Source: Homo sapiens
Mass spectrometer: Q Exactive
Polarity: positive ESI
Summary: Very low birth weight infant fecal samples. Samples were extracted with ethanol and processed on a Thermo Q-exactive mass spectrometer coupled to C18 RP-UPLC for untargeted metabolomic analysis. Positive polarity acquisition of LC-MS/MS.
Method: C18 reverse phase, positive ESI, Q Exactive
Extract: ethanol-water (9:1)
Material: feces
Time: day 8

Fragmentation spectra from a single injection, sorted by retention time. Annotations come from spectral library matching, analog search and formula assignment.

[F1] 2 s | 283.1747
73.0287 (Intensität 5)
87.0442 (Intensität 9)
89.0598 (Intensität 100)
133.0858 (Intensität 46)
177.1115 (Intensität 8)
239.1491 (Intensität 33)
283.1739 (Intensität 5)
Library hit: Hexaethylene glycol; C12H26O7; [M+H]+; O(CCO)CCOCCOCCOCCOCCO. (Organic oxygen compounds > Organooxygen compounds).
Fragment ions: m/z 283.1739 C12H27O7+ (precursor); m/z 239.1491 C10H23O6+ (C2H4O lost); m/z 177.1115 C8H17O4+ (piece *CCOCCOCCOCCO); m/z 133.0858 C6H13O3+ (piece *CCOCCOCCO); m/z 89.0598 C4H9O2+ (piece *CCOCCO); m/z 87.0442 C4H7O2+

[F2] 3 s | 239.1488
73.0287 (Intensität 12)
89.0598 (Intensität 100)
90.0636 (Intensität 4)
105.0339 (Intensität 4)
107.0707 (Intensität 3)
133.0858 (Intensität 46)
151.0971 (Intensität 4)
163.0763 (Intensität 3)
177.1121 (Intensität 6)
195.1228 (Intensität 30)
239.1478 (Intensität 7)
The ion is C10H23O6+. Class: Organooxygen compounds. Possibly formed in the source. (p = 1.00).
Fragment ions: m/z 239.1478 C10H23O6+ (precursor); m/z 195.1228 C8H19O5+ (C2H4O lost); m/z 177.1121 C8H17O4+ (C2H6O2 lost); m/z 151.0971 C6H15O4+ (C4H8O2 lost); m/z 133.0858 C6H13O3+; m/z 89.0598 C4H9O2+; m/z 73.0287 C3H5O2+

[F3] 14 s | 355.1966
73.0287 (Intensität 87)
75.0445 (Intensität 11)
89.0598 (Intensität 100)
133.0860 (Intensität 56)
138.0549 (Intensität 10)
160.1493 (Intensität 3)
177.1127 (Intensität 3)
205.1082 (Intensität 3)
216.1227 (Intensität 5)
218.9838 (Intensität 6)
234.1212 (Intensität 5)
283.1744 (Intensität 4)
C15H31O9+; most likely C15H30O9 as [M+H]+. No structure assigned. Class: Carboxylic acids and derivatives. (p = 0.96).
Fragment ions: m/z 133.0860 C6H13O3+; m/z 89.0598 C4H9O2+; m/z 75.0445 C3H7O2+; m/z 73.0287 C3H5O2+
Structure candidates for C15H30O9 [M+H]+, most likely first: 22% O=COCCOCCOCCOCCOCCOCCOCCO (in silico); 78% something else

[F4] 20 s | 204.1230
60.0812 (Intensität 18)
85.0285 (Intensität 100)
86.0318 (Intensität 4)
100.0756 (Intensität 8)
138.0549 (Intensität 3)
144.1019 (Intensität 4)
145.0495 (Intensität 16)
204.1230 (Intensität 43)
[M]+, C9H18NO4, CC(=O)OC(CC(=O)O)C[N+](C)(C)C, Acetylcarnitine [level 2] Lipid shorthand: CAR 2:0. Belongs to Lipids and lipid-like molecules / Fatty Acyls.
Fragment ions: m/z 204.1230 C9H18NO4+ (precursor); m/z 145.0495 C6H9O4+ (piece *CC(CC(=O)O)OC(C)=O); m/z 144.1019 C7H14NO2+ (C2H4O2 lost); m/z 85.0285 C4H5O2+ acylcarnitine marker; m/z 60.0812 C3H10N+ protonated trimethylamine

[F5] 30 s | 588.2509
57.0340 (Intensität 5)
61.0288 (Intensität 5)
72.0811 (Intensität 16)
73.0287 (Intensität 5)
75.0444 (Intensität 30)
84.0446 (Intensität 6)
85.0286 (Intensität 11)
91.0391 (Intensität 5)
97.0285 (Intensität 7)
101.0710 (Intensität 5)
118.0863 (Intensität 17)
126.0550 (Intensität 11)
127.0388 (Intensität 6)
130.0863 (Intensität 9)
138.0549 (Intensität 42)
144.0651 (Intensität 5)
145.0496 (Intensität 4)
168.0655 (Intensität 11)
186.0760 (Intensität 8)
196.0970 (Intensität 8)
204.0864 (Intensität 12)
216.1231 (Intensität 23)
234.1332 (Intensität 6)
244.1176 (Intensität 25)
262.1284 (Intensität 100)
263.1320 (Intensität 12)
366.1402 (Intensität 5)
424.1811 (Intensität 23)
C23H42NO16+; most likely C23H41NO16 as [M+H]+. No structure assigned. (p = 0.93).
Fragment ions: m/z 424.1811 C17H30NO11+; m/z 366.1402 C14H24NO10+; m/z 262.1284 C11H20NO6+; m/z 244.1176 C11H18NO5+; m/z 234.1332 C10H20NO5+; m/z 216.1231 C10H18NO4+; m/z 204.0864 C8H14NO5+; m/z 196.0970 C10H14NO3+; m/z 186.0760 C8H12NO4+; m/z 168.0655 C8H10NO3+; m/z 145.0496 C6H9O4+; m/z 144.0651 C6H10NO3+; m/z 138.0549 C7H8NO2+; m/z 130.0863 C6H12NO2+; m/z 127.0388 C6H7O3+; m/z 126.0550 C6H8NO2+; m/z 118.0863 C5H12NO2+; m/z 97.0285 C5H5O2+; m/z 91.0391 C3H7O3+; m/z 85.0286 C4H5O2+; m/z 84.0446 C4H6NO+; m/z 75.0444 C3H7O2+; m/z 73.0287 C3H5O2+; m/z 72.0811 C4H10N+; m/z 61.0288 C2H5O2+; m/z 57.0340 C3H5O+

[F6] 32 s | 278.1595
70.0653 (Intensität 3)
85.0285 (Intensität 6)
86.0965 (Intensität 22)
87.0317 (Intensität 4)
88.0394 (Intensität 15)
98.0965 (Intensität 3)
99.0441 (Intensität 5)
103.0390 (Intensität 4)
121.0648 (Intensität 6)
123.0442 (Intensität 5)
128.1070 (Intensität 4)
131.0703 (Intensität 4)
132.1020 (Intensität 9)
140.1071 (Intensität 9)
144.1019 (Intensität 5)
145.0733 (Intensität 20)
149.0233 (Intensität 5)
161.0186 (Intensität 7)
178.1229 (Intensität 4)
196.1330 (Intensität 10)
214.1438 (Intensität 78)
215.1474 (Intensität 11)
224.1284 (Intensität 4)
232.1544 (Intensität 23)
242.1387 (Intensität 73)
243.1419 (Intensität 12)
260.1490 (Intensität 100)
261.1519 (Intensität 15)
C12H24NO6+; most likely C12H23NO6 as [M+H]+. No structure assigned. (p = 0.97).
Fragment ions: m/z 260.1490 C12H22NO5+ (H2O lost); m/z 242.1387 C12H20NO4+ (2 H2O lost); m/z 232.1544 C11H22NO4+ (CH2O2 lost); m/z 224.1284 C12H18NO3+ (3 H2O lost); m/z 214.1438 C11H20NO3+ (CH2O2 + H2O lost); m/z 196.1330 C11H18NO2+ (CH6O4 lost); m/z 149.0233 C8H5O3+; m/z 144.1019 C7H14NO2+; m/z 140.1071 C8H14NO+; m/z 132.1020 C6H14NO2+; m/z 128.1070 C7H14NO+; m/z 123.0442 C7H7O2+; m/z 121.0648 C8H9O+; m/z 103.0390 C4H7O3+; m/z 99.0441 C5H7O2+; m/z 88.0394 C3H6NO2+; m/z 86.0965 C5H12N+; m/z 85.0285 C4H5O2+

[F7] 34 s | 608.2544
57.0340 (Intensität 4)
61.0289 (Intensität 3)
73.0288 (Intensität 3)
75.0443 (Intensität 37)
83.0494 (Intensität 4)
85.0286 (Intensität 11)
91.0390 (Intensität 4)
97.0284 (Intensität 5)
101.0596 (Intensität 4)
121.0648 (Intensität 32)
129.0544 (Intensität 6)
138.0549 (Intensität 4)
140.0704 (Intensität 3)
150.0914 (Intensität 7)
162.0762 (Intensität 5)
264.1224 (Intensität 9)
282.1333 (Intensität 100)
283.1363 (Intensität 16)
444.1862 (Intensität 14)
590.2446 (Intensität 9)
C26H42NO15+; most likely C26H41NO15 as [M+H]+. No structure assigned. Class: Organooxygen compounds. (p = 0.97).
Fragment ions: m/z 590.2446 C26H40NO14+ (H2O lost); m/z 444.1862 C20H30NO10+; m/z 282.1333 C14H20NO5+; m/z 264.1224 C14H18NO4+; m/z 162.0762 C6H12NO4+; m/z 150.0914 C9H12NO+; m/z 129.0544 C6H9O3+; m/z 121.0648 C8H9O+; m/z 97.0284 C5H5O2+; m/z 85.0286 C4H5O2+; m/z 83.0494 C5H7O+; m/z 75.0443 C3H7O2+; m/z 57.0340 C3H5O+

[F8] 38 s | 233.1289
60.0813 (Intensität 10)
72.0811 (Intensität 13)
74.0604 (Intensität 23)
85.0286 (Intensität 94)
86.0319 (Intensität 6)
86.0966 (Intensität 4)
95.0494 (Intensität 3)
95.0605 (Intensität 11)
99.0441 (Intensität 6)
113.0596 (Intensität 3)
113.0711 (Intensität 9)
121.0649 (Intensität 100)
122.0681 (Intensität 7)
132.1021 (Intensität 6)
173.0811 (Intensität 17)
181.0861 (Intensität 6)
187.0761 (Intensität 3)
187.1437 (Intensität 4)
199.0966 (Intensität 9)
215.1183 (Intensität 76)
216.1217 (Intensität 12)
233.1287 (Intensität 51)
C13H17N2O2+; most likely C13H16N2O2 as [M+H]+. No structure assigned. Class: Phenols. (p = 0.81).
Fragment ions: m/z 233.1287 C13H17N2O2+ (precursor); m/z 215.1183 C13H15N2O+ (H2O lost); m/z 121.0649 C8H9O+; m/z 113.0711 C5H9N2O+; m/z 99.0441 C5H7O2+; m/z 95.0605 C5H7N2+; m/z 85.0286 C4H5O2+; m/z 74.0604 C3H8NO+; m/z 72.0811 C4H10N+; m/z 60.0813 C3H10N+

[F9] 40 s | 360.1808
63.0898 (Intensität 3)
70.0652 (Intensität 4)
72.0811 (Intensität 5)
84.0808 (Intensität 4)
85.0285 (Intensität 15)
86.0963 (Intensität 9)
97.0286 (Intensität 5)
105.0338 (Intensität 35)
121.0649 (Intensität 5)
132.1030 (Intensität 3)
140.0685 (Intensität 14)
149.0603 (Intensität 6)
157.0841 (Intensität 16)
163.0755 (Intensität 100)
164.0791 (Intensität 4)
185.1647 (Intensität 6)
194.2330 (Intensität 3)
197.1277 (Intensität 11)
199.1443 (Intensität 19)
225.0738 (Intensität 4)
The ion is C20H26NO5+. (p = 0.96).
Fragment ions: m/z 163.0755 C10H11O2+; m/z 149.0603 C9H9O2+; m/z 121.0649 C8H9O+; m/z 105.0338 C7H5O+; m/z 97.0286 C5H5O2+; m/z 86.0963 C5H12N+; m/z 85.0285 C4H5O2+; m/z 72.0811 C4H10N+

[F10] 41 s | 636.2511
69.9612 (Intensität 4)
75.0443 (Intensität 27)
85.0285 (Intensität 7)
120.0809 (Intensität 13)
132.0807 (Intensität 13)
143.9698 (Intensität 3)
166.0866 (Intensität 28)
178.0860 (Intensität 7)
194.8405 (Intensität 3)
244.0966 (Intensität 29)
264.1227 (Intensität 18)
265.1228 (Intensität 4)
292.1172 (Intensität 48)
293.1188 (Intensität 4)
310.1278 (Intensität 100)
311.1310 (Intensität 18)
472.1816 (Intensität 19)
C27H42NO16+; most likely C27H41NO16 as [M+H]+. No structure assigned. Class: Organooxygen compounds. (p = 0.97).
Fragment ions: m/z 472.1816 C21H30NO11+; m/z 310.1278 C15H20NO6+; m/z 292.1172 C15H18NO5+; m/z 264.1227 C14H18NO4+; m/z 244.0966 C14H14NO3+; m/z 178.0860 C10H12NO2+; m/z 166.0866 C9H12NO2+; m/z 132.0807 C9H10N+; m/z 120.0809 C8H10N+; m/z 85.0285 C4H5O2+; m/z 75.0443 C3H7O2+

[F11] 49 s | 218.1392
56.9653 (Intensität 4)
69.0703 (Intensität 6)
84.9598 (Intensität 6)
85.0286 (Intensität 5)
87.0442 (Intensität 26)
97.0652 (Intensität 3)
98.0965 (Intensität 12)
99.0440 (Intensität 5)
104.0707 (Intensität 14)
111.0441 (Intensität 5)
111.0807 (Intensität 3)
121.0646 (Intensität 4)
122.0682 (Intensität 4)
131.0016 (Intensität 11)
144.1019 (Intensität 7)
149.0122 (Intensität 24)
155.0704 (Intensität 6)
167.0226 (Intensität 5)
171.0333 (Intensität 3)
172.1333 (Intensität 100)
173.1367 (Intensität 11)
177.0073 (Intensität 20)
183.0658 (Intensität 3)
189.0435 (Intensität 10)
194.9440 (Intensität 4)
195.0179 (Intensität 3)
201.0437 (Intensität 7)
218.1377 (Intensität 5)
The ion is C10H20NO4+. Class: Carboxylic acids and derivatives. (p = 1.00).
Fragment ions: m/z 218.1377 C10H20NO4+ (precursor); m/z 172.1333 C9H18NO2+ (CH2O2 lost); m/z 155.0704 C8H11O3+ (C2H9NO lost); m/z 144.1019 C7H14NO2+ (C3H6O2 lost); m/z 111.0441 C6H7O2+; m/z 104.0707 C4H10NO2+; m/z 99.0440 C5H7O2+; m/z 98.0965 C6H12N+; m/z 87.0442 C4H7O2+; m/z 85.0286 C4H5O2+; m/z 69.0703 C5H9+

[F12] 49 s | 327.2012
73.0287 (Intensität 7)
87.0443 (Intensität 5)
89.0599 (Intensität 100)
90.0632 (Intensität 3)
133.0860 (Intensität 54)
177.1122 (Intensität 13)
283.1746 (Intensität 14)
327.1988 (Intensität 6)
The ion is C14H31O8+. Class: Organooxygen compounds. (p = 1.00).
Fragment ions: m/z 327.1988 C14H31O8+ (precursor); m/z 283.1746 C12H27O7+ (C2H4O lost); m/z 177.1122 C8H17O4+; m/z 133.0860 C6H13O3+; m/z 89.0599 C4H9O2+; m/z 87.0443 C4H7O2+; m/z 73.0287 C3H5O2+

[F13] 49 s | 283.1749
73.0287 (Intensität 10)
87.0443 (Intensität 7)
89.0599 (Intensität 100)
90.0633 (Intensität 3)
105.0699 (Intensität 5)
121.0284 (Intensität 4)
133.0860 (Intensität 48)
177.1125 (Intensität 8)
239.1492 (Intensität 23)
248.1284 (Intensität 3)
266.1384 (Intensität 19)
C12H26O7, [M+H]+: Hexaethylene glycol or an isomer (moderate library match). OCCOCCOCCOCCOCCOCCO. (Organic oxygen compounds > Organooxygen compounds).
Fragment ions: m/z 239.1492 C10H23O6+ (C2H4O lost); m/z 177.1125 C8H17O4+; m/z 133.0860 C6H13O3+; m/z 89.0599 C4H9O2+; m/z 87.0443 C4H7O2+

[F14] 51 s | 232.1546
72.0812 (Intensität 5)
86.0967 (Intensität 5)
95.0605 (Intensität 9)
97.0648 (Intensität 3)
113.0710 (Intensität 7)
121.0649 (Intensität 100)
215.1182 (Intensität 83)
The ion is C11H22NO4+. (p = 0.98).
Fragment ions: m/z 121.0649 C8H9O+; m/z 86.0967 C5H12N+; m/z 72.0812 C4H10N+

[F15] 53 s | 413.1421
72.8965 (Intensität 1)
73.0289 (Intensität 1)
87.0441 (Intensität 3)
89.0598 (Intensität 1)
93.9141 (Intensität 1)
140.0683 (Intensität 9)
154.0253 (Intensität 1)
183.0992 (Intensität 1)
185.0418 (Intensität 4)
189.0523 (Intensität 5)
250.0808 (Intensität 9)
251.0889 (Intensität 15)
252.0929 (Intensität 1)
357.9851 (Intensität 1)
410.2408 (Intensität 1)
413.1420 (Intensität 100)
C17H26NaO10+; most likely C17H26O10 as [M+Na]+. No structure assigned. (p = 0.97).
Fragment ions: m/z 413.1420 C17H26NaO10+ (precursor); m/z 251.0889 C11H16NaO5+; m/z 250.0808 C11H15NaO5+•; m/z 189.0523 C9H10NaO3+; m/z 185.0418 C6H10NaO5+; m/z 183.0992 C8H16NaO3+; m/z 89.0598 C4H9O2+; m/z 87.0441 C4H7O2+; m/z 73.0289 C3H5O2+
Structure candidates for C17H26O10 [M+Na]+, most likely first: 48% COc1cc(CC(O)CO)cc(OC)c1OC1OC(CO)C(O)C(O)C1O; 52% something else

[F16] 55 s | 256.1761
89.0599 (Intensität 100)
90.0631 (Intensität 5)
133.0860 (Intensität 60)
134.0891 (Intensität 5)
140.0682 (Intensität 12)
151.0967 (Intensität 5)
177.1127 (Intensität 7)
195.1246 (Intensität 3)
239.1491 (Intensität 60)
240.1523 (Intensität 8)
C10H22O6, seen as [M+NH4]+; assigned to pentaethylene glycol, OCCOCCOCCOCCOCCO. Class: Organooxygen compounds. (p = 0.90).
Fragment ions: m/z 239.1491 C10H23O6+ (NH3 lost); m/z 177.1127 C8H17O4+ (piece *CCOCCOCCOCCO); m/z 151.0967 C6H15O4+ (piece *OCCOCCOCCO); m/z 133.0860 C6H13O3+ (piece *CCOCCOCCO); m/z 89.0599 C4H9O2+ (piece *CCOCCO)
Structure candidates for C10H22O6 [M+NH4]+, most likely first: 90% pentaethylene glycol, OCCOCCOCCOCCOCCO; 10% something else

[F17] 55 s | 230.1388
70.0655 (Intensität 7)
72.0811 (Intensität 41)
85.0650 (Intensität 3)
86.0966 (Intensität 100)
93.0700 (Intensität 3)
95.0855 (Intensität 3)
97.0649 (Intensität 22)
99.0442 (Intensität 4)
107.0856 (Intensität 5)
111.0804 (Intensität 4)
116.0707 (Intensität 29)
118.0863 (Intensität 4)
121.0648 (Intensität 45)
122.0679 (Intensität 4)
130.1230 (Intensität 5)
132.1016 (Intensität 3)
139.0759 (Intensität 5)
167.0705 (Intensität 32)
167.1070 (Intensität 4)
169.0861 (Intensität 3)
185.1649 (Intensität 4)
The ion is C11H20NO4+. (p = 1.00).
Fragment ions: m/z 167.0705 C9H11O3+ (C2H9NO lost); m/z 139.0759 C8H11O2+ (C3H9NO2 lost); m/z 130.1230 C7H16NO+; m/z 121.0648 C8H9O+; m/z 116.0707 C5H10NO2+; m/z 111.0804 C7H11O+; m/z 107.0856 C8H11+; m/z 97.0649 C6H9O+; m/z 86.0966 C5H12N+; m/z 72.0811 C4H10N+; m/z 70.0655 C4H8N+
Structure candidates for C11H19NO4 [M+H]+, most likely first: 26% 3-methyl-2-(5-oxohexanoylamino)butanoic acid, CC(=O)CCCC(=O)NC(C(=O)O)C(C)C; 4% 4-methyl-2-(4-oxopentanoylamino)pentanoic acid, CC(=O)CCC(=O)NC(CC(C)C)C(=O)O; 4% CCC(C)C(=O)C(=O)NC(C(=O)O)C(C)C (in silico); 66% something else

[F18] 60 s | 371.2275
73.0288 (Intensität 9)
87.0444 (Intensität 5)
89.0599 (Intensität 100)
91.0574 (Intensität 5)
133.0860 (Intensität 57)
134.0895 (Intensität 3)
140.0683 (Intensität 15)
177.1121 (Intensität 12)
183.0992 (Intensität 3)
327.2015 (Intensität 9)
The ion is C16H35O9+. Class: Organooxygen compounds. (p = 0.99).
Fragment ions: m/z 327.2015 C14H31O8+ (C2H4O lost); m/z 177.1121 C8H17O4+; m/z 133.0860 C6H13O3+; m/z 89.0599 C4H9O2+; m/z 87.0444 C4H7O2+; m/z 73.0288 C3H5O2+

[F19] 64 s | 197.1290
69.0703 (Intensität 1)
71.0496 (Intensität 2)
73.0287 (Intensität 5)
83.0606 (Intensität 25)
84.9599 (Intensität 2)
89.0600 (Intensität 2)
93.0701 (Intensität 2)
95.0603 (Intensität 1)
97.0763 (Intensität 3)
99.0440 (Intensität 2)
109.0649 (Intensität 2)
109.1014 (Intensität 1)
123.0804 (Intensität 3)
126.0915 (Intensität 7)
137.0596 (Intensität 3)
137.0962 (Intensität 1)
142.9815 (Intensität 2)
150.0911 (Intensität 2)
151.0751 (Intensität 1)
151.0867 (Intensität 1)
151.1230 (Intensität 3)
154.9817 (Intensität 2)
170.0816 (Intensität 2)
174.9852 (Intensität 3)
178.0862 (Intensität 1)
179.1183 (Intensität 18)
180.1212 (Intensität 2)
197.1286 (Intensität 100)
The ion is C10H17N2O2+. (p = 0.90).
Fragment ions: m/z 197.1286 C10H17N2O2+ (precursor); m/z 179.1183 C10H15N2O+ (H2O lost); m/z 151.1230 C9H15N2+ (CH2O2 lost); m/z 151.0867 C8H11N2O+ (C2H6O lost); m/z 151.0751 C9H11O2+ (CH6N2 lost); m/z 150.0911 C9H12NO+ (CH5NO lost); m/z 137.0962 C9H13O+ (CH4N2O lost); m/z 137.0596 C8H9O2+ (C2H8N2 lost); m/z 126.0915 C7H12NO+ (C3H5NO lost); m/z 123.0804 C8H11O+ (C2H6N2O lost); m/z 109.1014 C8H13+ (C2H4N2O2 lost); m/z 109.0649 C7H9O+ (C3H8N2O lost); m/z 99.0440 C5H7O2+ (C5H10N2 lost); m/z 97.0763 C5H9N2+; m/z 95.0603 C5H7N2+; m/z 93.0701 C7H9+; m/z 83.0606 C4H7N2+; m/z 73.0287 C3H5O2+; m/z 71.0496 C4H7O+; m/z 69.0703 C5H9+

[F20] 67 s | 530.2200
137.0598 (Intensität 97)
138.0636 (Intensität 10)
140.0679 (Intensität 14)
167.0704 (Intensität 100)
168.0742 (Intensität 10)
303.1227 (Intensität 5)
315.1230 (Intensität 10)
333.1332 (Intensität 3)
C24H36NO12+; most likely C24H32O12 as [M+NH4]+. No structure assigned. (p = 0.99).
Fragment ions: m/z 303.1227 C17H19O5+; m/z 167.0704 C9H11O3+; m/z 137.0598 C8H9O2+

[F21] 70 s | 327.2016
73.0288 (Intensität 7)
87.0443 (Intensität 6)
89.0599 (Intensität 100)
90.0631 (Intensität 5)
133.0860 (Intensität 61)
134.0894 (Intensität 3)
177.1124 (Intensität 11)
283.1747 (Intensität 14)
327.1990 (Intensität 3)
The ion is C14H31O8+. Class: Organooxygen compounds. (p = 1.00).
Fragment ions: m/z 327.1990 C14H31O8+ (precursor); m/z 283.1747 C12H27O7+ (C2H4O lost); m/z 177.1124 C8H17O4+; m/z 133.0860 C6H13O3+; m/z 89.0599 C4H9O2+; m/z 87.0443 C4H7O2+; m/z 73.0288 C3H5O2+

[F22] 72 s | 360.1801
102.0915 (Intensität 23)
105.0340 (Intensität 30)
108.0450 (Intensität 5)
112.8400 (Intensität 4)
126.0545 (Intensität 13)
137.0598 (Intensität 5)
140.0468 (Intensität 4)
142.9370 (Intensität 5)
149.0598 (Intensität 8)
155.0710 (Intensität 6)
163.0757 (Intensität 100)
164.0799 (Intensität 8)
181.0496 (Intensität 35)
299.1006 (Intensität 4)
The ion is C20H26NO5+. (p = 0.96).
Fragment ions: m/z 181.0496 C9H9O4+; m/z 163.0757 C10H11O2+; m/z 155.0710 C8H11O3+; m/z 149.0598 C9H9O2+; m/z 137.0598 C8H9O2+; m/z 105.0340 C7H5O+
